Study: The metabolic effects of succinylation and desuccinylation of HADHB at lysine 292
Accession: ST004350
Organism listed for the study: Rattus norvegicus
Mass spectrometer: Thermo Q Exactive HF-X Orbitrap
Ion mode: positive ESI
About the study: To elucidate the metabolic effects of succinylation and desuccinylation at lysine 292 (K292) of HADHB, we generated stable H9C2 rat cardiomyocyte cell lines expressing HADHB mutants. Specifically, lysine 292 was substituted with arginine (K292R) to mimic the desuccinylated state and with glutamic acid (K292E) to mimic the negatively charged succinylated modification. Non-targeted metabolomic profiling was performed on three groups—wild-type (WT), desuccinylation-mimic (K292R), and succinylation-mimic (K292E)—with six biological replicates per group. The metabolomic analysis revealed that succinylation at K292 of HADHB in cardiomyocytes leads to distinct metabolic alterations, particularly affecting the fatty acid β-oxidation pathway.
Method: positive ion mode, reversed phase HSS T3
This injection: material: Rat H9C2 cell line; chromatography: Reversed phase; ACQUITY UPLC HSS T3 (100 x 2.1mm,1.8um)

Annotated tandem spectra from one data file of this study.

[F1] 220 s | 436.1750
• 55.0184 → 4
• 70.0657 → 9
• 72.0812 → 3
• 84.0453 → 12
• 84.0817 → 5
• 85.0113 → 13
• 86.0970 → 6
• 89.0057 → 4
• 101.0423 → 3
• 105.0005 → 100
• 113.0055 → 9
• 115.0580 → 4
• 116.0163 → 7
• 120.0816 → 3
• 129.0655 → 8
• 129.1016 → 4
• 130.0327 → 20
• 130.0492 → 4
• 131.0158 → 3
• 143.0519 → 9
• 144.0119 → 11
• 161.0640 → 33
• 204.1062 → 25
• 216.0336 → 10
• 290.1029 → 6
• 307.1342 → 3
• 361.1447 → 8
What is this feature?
Likely formula C17H29N3O8S ([M+H]+, ion C17H30N3O8S+). Class: Carboxylic acids and derivatives.
Ranked candidates for C17H29N3O8S [M+H]+: CCCCOC(=O)CCSCC(NC(=O)CCC(N)C(=O)O)C(=O)NCC(=O)O (in silico) 0.22; none of these 0.78
Assigned peaks: 361.1447: C15H25N2O6S+ loss of C2H5NO2; 216.0336: C8H10NO4S+; 204.1062: C9H18NO2S+; 161.0640: C7H13O2S+; 144.0119: C5H6NO2S+; 130.0327: C5H8NOS+; 129.0655: C5H9N2O2+; 116.0163: C4H6NOS+; 115.0580: C6H11S+; 113.0055: C5H5OS+; 105.0005: C3H5O2S+; 86.0970: C5H12N+; 85.0113: C4H5S+; 84.0817: C5H10N+; 84.0453: C4H6NO+; 70.0657: C4H8N+

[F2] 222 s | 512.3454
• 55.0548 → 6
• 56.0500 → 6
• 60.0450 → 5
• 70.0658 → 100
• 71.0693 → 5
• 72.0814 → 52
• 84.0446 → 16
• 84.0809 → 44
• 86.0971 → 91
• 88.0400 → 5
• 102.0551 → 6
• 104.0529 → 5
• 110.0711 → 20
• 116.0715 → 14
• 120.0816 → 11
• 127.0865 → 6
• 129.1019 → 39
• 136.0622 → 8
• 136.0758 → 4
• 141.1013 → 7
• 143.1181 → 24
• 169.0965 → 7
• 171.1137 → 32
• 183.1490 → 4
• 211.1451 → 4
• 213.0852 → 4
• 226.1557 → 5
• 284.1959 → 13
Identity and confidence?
Likely formula C25H45N5O6 ([M+H]+, ion C25H46N5O6+).
Assigned peaks: 226.1557: C11H20N3O2+; 171.1137: C8H15N2O2+; 143.1181: C7H15N2O+; 136.0758: C8H10NO+; 136.0622: C5H6N5+; 129.1019: C6H13N2O+; 127.0865: C6H11N2O+; 120.0816: C8H10N+; 116.0715: C5H10NO2+; 110.0711: C5H8N3+; 102.0551: C4H8NO2+; 88.0400: C3H6NO2+; 86.0971: C5H12N+; 84.0809: C5H10N+; 84.0446: C4H6NO+; 72.0814: C4H10N+; 70.0658: C4H8N+; 60.0450: C2H6NO+; 56.0500: C3H6N+; 55.0548: C4H7+

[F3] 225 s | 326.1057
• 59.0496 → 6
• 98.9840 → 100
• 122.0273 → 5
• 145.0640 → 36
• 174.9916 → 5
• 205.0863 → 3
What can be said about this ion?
No confident match or formula.

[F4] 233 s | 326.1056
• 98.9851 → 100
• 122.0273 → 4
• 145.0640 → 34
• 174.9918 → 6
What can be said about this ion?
Unassigned.

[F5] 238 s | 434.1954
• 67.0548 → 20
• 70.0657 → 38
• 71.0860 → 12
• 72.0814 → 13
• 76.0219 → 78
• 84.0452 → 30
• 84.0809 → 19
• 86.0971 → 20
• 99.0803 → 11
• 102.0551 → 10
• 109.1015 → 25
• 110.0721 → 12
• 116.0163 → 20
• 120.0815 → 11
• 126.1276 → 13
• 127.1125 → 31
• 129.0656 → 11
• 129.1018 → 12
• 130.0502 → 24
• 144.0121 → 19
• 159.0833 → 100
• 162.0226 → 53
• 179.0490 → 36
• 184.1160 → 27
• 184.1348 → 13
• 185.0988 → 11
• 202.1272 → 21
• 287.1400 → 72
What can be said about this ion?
Likely formula C18H31N3O7S ([M+H]+, ion C18H32N3O7S+). Class: Carboxylic acids and derivatives.
Ranked candidates for C18H31N3O7S [M+H]+: CCCCCC(=O)CCSCC(NC(=O)CCC(N)C(=O)O)C(=O)NCC(=O)O (in silico) 0.21; none of these 0.79
Assigned peaks: 287.1400: C16H19N2O3+; 202.1272: C10H20NOS+; 184.1348: C10H18NO2+; 184.1160: C10H18NS+; 162.0226: C5H8NO3S+; 144.0121: C5H6NO2S+; 130.0502: C5H8NO3+; 129.1018: C6H13N2O+; 129.0656: C5H9N2O2+; 127.1125: C8H15O+; 126.1276: C8H16N+; 120.0815: C8H10N+; 116.0163: C4H6NOS+; 110.0721: C5H8N3+; 109.1015: C8H13+; 102.0551: C4H8NO2+; 99.0803: C6H11O+; 86.0971: C5H12N+; 84.0809: C5H10N+; 84.0452: C4H6NO+; 76.0219: C2H6NS+; 72.0814: C4H10N+; 71.0860: C5H11+; 70.0657: C4H8N+; 67.0548: C5H7+

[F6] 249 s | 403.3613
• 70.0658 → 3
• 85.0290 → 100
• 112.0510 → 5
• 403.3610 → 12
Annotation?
No annotation.

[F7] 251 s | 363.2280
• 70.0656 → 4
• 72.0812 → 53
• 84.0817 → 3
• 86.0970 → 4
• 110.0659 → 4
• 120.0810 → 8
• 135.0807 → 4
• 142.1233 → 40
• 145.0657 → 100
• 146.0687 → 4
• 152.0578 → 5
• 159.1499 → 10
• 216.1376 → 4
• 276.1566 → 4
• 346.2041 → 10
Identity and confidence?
Tentative composition C20H31N2O4+.
Assigned peaks: 159.1499: C8H19N2O+; 145.0657: C10H9O+; 142.1233: C8H16NO+; 135.0807: C9H11O+; 120.0810: C8H10N+; 72.0812: C4H10N+

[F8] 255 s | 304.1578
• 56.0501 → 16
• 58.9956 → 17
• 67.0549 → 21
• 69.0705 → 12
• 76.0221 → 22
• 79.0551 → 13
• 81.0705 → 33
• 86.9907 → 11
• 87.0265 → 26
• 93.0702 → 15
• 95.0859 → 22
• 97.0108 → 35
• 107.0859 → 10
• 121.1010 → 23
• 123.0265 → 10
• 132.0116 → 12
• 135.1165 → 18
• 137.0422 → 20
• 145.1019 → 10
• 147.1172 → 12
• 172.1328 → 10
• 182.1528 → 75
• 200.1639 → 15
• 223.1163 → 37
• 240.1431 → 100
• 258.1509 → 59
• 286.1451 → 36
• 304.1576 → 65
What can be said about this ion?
Likely formula C14H25NO4S ([M+H]+, ion C14H26NO4S+). Class: Carboxylic acids and derivatives.
Ranked candidates for C14H25NO4S [M+H]+: O=C(O)CCCCCCCCCC1NC(C(=O)O)CS1 (in silico) 0.15; none of these 0.85
Assigned peaks: 304.1576: C14H26NO4S+ precursor; 240.1431: C13H22NOS+ loss of CH2O2 + H2O; 223.1163: C13H19OS+ loss of CH7NO3; 147.1172: C11H15+; 145.1019: C11H13+; 137.0422: C8H9S+; 135.1165: C10H15+; 132.0116: C4H6NO2S+; 123.0265: C7H7S+; 121.1010: C9H13+; 107.0859: C8H11+; 97.0108: C5H5S+; 95.0859: C7H11+; 93.0702: C7H9+; 87.0265: C4H7S+; 86.9907: C3H3OS+; 81.0705: C6H9+; 79.0551: C6H7+; 76.0221: C2H6NS+; 69.0705: C5H9+; 67.0549: C5H7+; 58.9956: C2H3S+; 56.0501: C3H6N+

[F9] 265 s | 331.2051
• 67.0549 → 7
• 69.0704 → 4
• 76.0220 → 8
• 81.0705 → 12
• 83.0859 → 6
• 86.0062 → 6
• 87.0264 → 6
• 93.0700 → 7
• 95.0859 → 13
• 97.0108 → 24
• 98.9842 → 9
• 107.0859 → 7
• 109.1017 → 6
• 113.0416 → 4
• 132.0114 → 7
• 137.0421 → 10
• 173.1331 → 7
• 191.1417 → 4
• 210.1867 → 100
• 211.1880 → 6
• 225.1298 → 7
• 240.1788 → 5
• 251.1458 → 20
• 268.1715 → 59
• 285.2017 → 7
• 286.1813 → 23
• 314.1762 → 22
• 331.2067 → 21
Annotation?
Ion formula C16H31N2O3S+; adduct and structure open.
Assigned peaks: 331.2067: C16H31N2O3S+ precursor; 285.2017: C15H29N2OS+ loss of CH2O2; 240.1788: C14H26NS+ loss of C2H5NO3; 210.1867: C13H24NO+; 173.1331: C13H17+; 137.0421: C8H9S+; 132.0114: C4H6NO2S+; 109.1017: C8H13+; 107.0859: C8H11+; 97.0108: C5H5S+; 95.0859: C7H11+; 93.0700: C7H9+; 87.0264: C4H7S+; 86.0062: C3H4NS+; 83.0859: C6H11+; 81.0705: C6H9+; 76.0220: C2H6NS+; 69.0704: C5H9+; 67.0549: C5H7+

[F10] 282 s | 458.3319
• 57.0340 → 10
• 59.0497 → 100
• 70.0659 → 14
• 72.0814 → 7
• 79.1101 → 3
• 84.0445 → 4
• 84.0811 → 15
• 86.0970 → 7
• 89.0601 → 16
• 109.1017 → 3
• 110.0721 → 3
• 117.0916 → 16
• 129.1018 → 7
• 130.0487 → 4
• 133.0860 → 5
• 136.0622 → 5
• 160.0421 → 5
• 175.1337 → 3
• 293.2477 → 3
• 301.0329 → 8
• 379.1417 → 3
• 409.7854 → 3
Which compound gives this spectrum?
Likely formula C21H44O9 ([M+NH4]+, ion C21H48NO9+).
Ranked candidates for C21H44O9 [M+NH4]+: CC(CO)OCC(C)OCC(C)OCC(C)OCC(C)OCCOCCOCCO (in silico) 0.16; CC(CO)OCC(C)OCC(C)OCC(C)OCC(C)OCC(C)OCC(O)CO 0.06; none of these 0.78
Assigned peaks: 133.0860: C6H13O3+; 117.0916: C6H13O2+; 89.0601: C4H9O2+; 59.0497: C3H7O+; 57.0340: C3H5O+

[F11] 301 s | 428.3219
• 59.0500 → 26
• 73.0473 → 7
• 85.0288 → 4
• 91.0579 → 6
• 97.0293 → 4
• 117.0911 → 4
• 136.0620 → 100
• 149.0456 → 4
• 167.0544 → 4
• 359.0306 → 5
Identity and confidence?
Not annotated.

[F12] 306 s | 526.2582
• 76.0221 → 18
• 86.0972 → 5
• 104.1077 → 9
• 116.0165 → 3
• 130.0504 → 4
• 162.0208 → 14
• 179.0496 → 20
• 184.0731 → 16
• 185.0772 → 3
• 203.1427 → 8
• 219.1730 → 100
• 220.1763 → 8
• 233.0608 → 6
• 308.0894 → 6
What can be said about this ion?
Likely formula C25H39N3O7S ([M+H]+, ion C25H40N3O7S+). Class: Carboxylic acids and derivatives.
Ranked candidates for C25H39N3O7S [M+H]+: CC(C)(C)c1cc(CSCC(NC(=O)CCC(N)C(=O)O)C(=O)NCC(=O)O)cc(C(C)(C)C)c1O 0.30; none of these 0.70
Assigned peaks: 308.0894: C13H14N3O6+; 219.1730: C13H21N3+•; 184.0731: C7H10N3O3+; 104.1077: C5H14NO+; 86.0972: C5H12N+; 76.0221: C2H6NS+

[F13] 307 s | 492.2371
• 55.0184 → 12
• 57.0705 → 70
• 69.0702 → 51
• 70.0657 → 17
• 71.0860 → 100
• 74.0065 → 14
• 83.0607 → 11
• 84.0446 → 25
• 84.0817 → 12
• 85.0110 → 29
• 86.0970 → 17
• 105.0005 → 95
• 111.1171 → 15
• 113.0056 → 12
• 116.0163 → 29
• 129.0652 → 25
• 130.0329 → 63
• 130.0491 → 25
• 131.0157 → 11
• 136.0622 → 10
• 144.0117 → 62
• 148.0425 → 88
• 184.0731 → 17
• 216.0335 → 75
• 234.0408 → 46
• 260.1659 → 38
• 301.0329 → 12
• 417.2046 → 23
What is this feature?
Likely formula C21H37N3O8S ([M+H]+, ion C21H38N3O8S+).
Ranked candidates for C21H37N3O8S [M+H]+: CCCCC(CC)COC(=O)CCSCC(NC(=O)CCC(N)C(=O)O)C(=O)NCC(=O)O (in silico) 0.13; CCCCCCCCOC(=O)CCSCC(NC(=O)CCC(N)C(=O)O)C(=O)NCC(=O)O (in silico) 0.04; none of these 0.83
Assigned peaks: 260.1659: C16H22NO2+; 216.0335: C8H10NO4S+; 184.0731: C7H10N3O3+; 148.0425: C5H10NO2S+; 144.0117: C5H6NO2S+; 130.0329: C5H8NOS+; 116.0163: C4H6NOS+; 113.0056: C5H5OS+; 111.1171: C8H15+; 105.0005: C3H5O2S+; 86.0970: C5H12N+; 85.0110: C4H5S+; 84.0817: C5H10N+; 84.0446: C4H6NO+; 83.0607: C4H7N2+; 74.0065: C2H4NS+; 71.0860: C5H11+; 70.0657: C4H8N+; 69.0702: C5H9+; 57.0705: C4H9+; 55.0184: C3H3O+

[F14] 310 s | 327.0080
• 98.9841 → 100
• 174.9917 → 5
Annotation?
Ion formula C9H19Cl3O4P+; adduct and structure open. Class: Organic phosphoric acids and derivatives.
Ranked candidates for C9H18Cl3O4P [M+H]+: Tris(1-chloro-2-propyl)phosphate, CC(CCl)OP(=O)(OC(C)CCl)OC(C)CCl 0.28; bis(1-chloropropan-2-yl) 2-chloropropyl phosphate, CC(Cl)COP(=O)(OC(C)CCl)OC(C)CCl 0.05; Tris(2-chloropropyl) phosphate, CC(Cl)COP(=O)(OCC(C)Cl)OCC(C)Cl 0.04; none of these 0.63

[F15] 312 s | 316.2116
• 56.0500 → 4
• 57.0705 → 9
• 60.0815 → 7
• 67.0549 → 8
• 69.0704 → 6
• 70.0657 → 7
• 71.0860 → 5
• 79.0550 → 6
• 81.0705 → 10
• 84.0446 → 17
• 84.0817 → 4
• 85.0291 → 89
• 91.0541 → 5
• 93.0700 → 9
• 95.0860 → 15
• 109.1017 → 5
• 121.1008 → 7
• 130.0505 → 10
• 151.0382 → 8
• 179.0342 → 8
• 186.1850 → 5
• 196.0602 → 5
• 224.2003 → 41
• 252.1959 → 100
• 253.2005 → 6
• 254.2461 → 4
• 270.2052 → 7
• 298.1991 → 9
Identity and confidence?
CAR 9:1;O, C16H29NO5, [M+H]+; acylcarnitine by its class-specific fragments.
Assigned peaks: 252.1959: C15H26NO2+ loss of CH2O2 + H2O; 130.0505: C5H8NO3+; 121.1008: C9H13+; 109.1017: C8H13+; 95.0860: C7H11+; 93.0700: C7H9+; 91.0541: C7H7+; 85.0291: C4H5O2+; 84.0817: C5H10N+; 84.0446: C4H6NO+; 81.0705: C6H9+; 79.0550: C6H7+; 71.0860: C5H11+; 70.0657: C4H8N+; 69.0704: C5H9+; 67.0549: C5H7+; 60.0815: C3H10N+; 57.0705: C4H9+; 56.0500: C3H6N+

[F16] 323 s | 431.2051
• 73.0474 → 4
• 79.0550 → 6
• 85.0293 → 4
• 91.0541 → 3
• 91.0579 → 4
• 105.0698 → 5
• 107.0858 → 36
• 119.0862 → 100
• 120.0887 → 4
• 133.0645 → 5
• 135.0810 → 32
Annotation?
Ion formula C24H31O7+; adduct and structure open.
Assigned peaks: 135.0810: C9H11O+; 133.0645: C9H9O+; 119.0862: C9H11+; 107.0858: C8H11+; 105.0698: C8H9+; 79.0550: C6H7+

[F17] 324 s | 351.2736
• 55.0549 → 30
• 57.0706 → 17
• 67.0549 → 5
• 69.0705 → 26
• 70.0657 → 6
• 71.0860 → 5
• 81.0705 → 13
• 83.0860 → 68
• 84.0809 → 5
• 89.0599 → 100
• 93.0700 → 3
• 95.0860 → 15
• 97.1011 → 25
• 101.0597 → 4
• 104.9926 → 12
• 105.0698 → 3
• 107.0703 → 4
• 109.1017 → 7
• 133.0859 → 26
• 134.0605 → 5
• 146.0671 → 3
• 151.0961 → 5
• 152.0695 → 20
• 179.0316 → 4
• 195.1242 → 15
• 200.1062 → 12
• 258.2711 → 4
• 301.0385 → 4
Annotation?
Likely formula C18H38O6 ([M+H]+, ion C18H39O6+).
Ranked candidates for C18H38O6 [M+H]+: OCCCCCCCCCCOCCOCCOCCOCCO (in silico) 0.16; 1-[2-[2-[2-(2-hydroxyethoxy)ethoxy]ethoxy]ethoxy]decan-2-ol, CCCCCCCCC(O)COCCOCCOCCOCCO 0.03; none of these 0.81
Assigned peaks: 195.1242: C8H19O5+; 133.0859: C6H13O3+; 109.1017: C8H13+; 101.0597: C5H9O2+; 97.1011: C7H13+; 95.0860: C7H11+; 89.0599: C4H9O2+; 83.0860: C6H11+; 81.0705: C6H9+; 71.0860: C5H11+; 69.0705: C5H9+; 67.0549: C5H7+; 57.0706: C4H9+; 55.0549: C4H7+

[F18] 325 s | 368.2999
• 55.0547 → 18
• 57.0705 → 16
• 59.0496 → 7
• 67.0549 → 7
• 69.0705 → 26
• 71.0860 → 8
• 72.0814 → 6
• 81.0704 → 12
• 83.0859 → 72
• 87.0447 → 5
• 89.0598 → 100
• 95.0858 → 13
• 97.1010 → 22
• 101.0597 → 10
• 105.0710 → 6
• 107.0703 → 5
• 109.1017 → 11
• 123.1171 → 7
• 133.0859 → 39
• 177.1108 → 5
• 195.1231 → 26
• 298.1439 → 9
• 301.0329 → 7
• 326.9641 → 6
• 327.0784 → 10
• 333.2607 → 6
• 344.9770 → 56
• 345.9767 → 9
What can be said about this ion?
Likely formula C18H38O6 ([M+NH4]+, ion C18H42NO6+).
Ranked candidates for C18H38O6 [M+NH4]+: OCCCCCCCCCCOCCOCCOCCOCCO (in silico) 0.08; 1-[2-[2-[2-(2-hydroxyethoxy)ethoxy]ethoxy]ethoxy]decan-2-ol, CCCCCCCCC(O)COCCOCCOCCOCCO 0.03; none of these 0.89
Assigned peaks: 195.1231: C8H19O5+; 133.0859: C6H13O3+; 123.1171: C9H15+; 109.1017: C8H13+; 107.0703: C4H11O3+; 105.0710: C8H9+; 101.0597: C5H9O2+; 97.1010: C7H13+; 95.0858: C7H11+; 89.0598: C4H9O2+; 87.0447: C4H7O2+; 83.0859: C6H11+; 81.0704: C6H9+; 71.0860: C5H11+; 69.0705: C5H9+; 67.0549: C5H7+; 59.0496: C3H7O+; 57.0705: C4H9+; 55.0547: C4H7+

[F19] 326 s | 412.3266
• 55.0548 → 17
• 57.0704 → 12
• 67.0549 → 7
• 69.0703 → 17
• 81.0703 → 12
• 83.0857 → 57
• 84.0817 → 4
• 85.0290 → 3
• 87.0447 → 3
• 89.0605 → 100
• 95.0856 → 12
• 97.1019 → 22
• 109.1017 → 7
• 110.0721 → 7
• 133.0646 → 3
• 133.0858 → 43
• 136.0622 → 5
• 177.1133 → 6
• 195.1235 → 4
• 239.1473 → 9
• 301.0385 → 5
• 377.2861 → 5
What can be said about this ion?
Likely formula C20H42O7 ([M+NH4]+, ion C20H46NO7+).
Ranked candidates for C20H42O7 [M+NH4]+: OCCCCCCCCCCOCCOCCOCCOCCOCCO (in silico) 0.09; CCCCCCCCC(O)COCCOCCOCCOCCOCCO 0.07; none of these 0.84
Assigned peaks: 177.1133: C8H17O4+; 133.0858: C6H13O3+; 109.1017: C8H13+; 97.1019: C7H13+; 95.0856: C7H11+; 89.0605: C4H9O2+; 83.0857: C6H11+; 81.0703: C6H9+; 69.0703: C5H9+; 67.0549: C5H7+; 57.0704: C4H9+; 55.0548: C4H7+

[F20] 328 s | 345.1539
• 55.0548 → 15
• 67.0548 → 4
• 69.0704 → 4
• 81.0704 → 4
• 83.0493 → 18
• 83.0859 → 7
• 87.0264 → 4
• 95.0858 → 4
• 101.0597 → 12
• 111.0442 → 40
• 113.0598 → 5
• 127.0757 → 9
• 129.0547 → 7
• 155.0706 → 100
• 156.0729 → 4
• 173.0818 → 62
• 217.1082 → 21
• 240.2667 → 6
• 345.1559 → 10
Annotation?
Ion formula C16H25O8+; adduct and structure open.
Assigned peaks: 345.1559: C16H25O8+ precursor; 217.1082: C10H17O5+; 173.0818: C8H13O4+; 155.0706: C8H11O3+; 129.0547: C6H9O3+; 127.0757: C7H11O2+; 113.0598: C6H9O2+; 111.0442: C6H7O2+; 101.0597: C5H9O2+; 95.0858: C7H11+; 83.0859: C6H11+; 83.0493: C5H7O+; 69.0704: C5H9+; 55.0548: C4H7+

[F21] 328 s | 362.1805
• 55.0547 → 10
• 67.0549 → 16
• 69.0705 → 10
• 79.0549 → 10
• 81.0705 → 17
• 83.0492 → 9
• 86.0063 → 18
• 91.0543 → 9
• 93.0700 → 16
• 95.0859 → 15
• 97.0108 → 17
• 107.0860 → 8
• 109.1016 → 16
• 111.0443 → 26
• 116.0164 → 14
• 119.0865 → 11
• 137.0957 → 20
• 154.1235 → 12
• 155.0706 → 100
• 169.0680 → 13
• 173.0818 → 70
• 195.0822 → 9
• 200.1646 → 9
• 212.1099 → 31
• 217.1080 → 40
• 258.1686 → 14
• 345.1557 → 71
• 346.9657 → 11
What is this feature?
Ion formula C16H28NO8+; adduct and structure open.
Assigned peaks: 345.1557: C16H25O8+ loss of NH3; 217.1080: C10H17O5+; 200.1646: C11H22NO2+; 195.0822: C14H11O+; 173.0818: C8H13O4+; 155.0706: C8H11O3+; 154.1235: C9H16NO+; 137.0957: C9H13O+; 119.0865: C9H11+; 111.0443: C6H7O2+; 109.1016: C8H13+; 107.0860: C8H11+; 95.0859: C7H11+; 93.0700: C7H9+; 91.0543: C7H7+; 83.0492: C5H7O+; 81.0705: C6H9+; 79.0549: C6H7+; 69.0705: C5H9+; 67.0549: C5H7+; 55.0547: C4H7+

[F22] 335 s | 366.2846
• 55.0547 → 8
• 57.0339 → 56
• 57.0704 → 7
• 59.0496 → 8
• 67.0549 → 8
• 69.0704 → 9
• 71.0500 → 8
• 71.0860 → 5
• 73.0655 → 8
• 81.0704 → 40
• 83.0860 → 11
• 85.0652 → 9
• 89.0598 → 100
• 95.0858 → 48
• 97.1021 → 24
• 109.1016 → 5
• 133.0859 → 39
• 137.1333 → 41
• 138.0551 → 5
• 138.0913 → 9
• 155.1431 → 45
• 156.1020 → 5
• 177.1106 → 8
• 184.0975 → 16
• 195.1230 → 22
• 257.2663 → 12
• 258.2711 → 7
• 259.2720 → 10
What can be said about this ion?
Likely formula C18H36O6 ([M+NH4]+, ion C18H40NO6+).
Assigned peaks: 195.1230: C8H19O5+; 184.0975: C9H14NO3+; 156.1020: C8H14NO2+; 155.1431: C10H19O+; 137.1333: C10H17+; 133.0859: C6H13O3+; 109.1016: C8H13+; 97.1021: C7H13+; 95.0858: C7H11+; 89.0598: C4H9O2+; 85.0652: C5H9O+; 83.0860: C6H11+; 81.0704: C6H9+; 73.0655: C4H9O+; 71.0860: C5H11+; 71.0500: C4H7O+; 69.0704: C5H9+; 67.0549: C5H7+; 59.0496: C3H7O+; 57.0704: C4H9+; 57.0339: C3H5O+; 55.0547: C4H7+
